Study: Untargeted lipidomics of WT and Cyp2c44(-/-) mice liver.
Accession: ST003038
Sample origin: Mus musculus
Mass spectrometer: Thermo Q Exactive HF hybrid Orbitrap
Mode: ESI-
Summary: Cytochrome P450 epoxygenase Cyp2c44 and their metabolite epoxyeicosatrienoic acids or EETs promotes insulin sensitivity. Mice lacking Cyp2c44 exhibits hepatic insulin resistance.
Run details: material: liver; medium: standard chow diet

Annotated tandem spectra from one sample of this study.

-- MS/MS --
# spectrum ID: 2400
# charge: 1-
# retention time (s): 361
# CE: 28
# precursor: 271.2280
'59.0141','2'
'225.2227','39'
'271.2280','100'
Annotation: Ion formula C16H31O3-; adduct and structure open.
Fragment ions: 59.0141 C2H3O2-; 225.2227 C15H29O- (loss of CH2O2); 271.2280 C16H31O3- precursor

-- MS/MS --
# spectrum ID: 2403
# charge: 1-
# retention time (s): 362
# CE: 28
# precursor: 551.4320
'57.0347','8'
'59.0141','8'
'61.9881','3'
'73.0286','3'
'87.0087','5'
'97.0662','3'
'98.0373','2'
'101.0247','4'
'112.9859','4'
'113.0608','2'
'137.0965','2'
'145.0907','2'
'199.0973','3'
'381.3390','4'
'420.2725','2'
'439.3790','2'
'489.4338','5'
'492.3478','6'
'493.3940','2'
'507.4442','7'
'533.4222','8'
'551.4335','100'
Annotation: Ion formula C33H59O6-; adduct and structure open.
Fragment ions: 57.0347 C3H5O-; 59.0141 C2H3O2-; 73.0286 C3H5O2-; 87.0087 C3H3O3-; 97.0662 C6H9O-; 101.0247 C4H5O3-; 113.0608 C6H9O2-; 137.0965 C9H13O-; 199.0973 C10H15O4-; 381.3390 C24H45O3- (loss of C9H14O3); 439.3790 C27H51O4- (loss of C6H8O2); 489.4338 C32H57O3- (loss of CH2O3); 507.4442 C32H59O4- (loss of CO2); 533.4222 C33H57O5- (loss of H2O); 551.4335 C33H59O6- precursor

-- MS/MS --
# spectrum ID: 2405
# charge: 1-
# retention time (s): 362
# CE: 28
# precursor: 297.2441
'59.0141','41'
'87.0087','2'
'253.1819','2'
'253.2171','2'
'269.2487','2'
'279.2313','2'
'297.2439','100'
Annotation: Ion formula C18H33O3-; adduct and structure open.
Fragment ions: 59.0141 C2H3O2-; 87.0087 C3H3O3-; 253.1819 C15H25O3- (loss of C3H8); 253.2171 C16H29O2- (loss of C2H4O); 269.2487 C17H33O2- (loss of CO); 297.2439 C18H33O3- precursor

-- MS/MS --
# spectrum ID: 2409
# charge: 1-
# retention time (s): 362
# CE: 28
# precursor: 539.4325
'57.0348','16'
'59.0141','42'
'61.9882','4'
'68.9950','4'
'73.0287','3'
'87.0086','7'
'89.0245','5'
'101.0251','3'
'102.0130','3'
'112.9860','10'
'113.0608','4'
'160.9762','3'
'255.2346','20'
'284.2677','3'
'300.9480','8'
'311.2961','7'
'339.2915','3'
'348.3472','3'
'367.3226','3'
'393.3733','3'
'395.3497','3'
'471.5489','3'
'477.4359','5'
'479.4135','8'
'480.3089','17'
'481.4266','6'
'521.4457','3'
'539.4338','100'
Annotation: Ion formula C32H59O6-; adduct and structure open.
Fragment ions: 57.0348 C3H5O-; 59.0141 C2H3O2-; 73.0287 C3H5O2-; 87.0086 C3H3O3-; 89.0245 C3H5O3-; 101.0251 C4H5O3-; 113.0608 C6H9O2-; 311.2961 C20H39O2-; 339.2915 C21H39O3-; 367.3226 C23H43O3- (loss of C9H16O3); 393.3733 C26H49O2- (loss of C6H10O4); 481.4266 C30H57O4- (loss of C2H2O2); 539.4338 C32H59O6- precursor

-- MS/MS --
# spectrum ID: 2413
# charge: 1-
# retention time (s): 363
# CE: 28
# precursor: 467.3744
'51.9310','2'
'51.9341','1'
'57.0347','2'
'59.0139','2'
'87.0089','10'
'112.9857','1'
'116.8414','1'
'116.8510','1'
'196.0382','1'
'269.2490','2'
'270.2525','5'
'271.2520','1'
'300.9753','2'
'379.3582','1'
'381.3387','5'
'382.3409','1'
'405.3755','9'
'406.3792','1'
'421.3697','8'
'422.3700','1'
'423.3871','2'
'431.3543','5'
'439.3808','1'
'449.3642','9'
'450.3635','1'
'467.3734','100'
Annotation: Ion formula C28H51O5-; adduct and structure open.
Fragment ions: 57.0347 C3H5O-; 59.0139 C2H3O2-; 87.0089 C3H3O3-; 269.2490 C17H33O2- (loss of C11H18O3); 379.3582 C25H47O2- (loss of C3H4O3); 381.3387 C24H45O3- (loss of C4H6O2); 405.3755 C27H49O2- (loss of CH2O3); 421.3697 C27H49O3- (loss of CH2O2); 431.3543 C28H47O3- (loss of 2 H2O); 439.3808 C27H51O4- (loss of CO); 449.3642 C28H49O4- (loss of H2O); 467.3734 C28H51O5- precursor
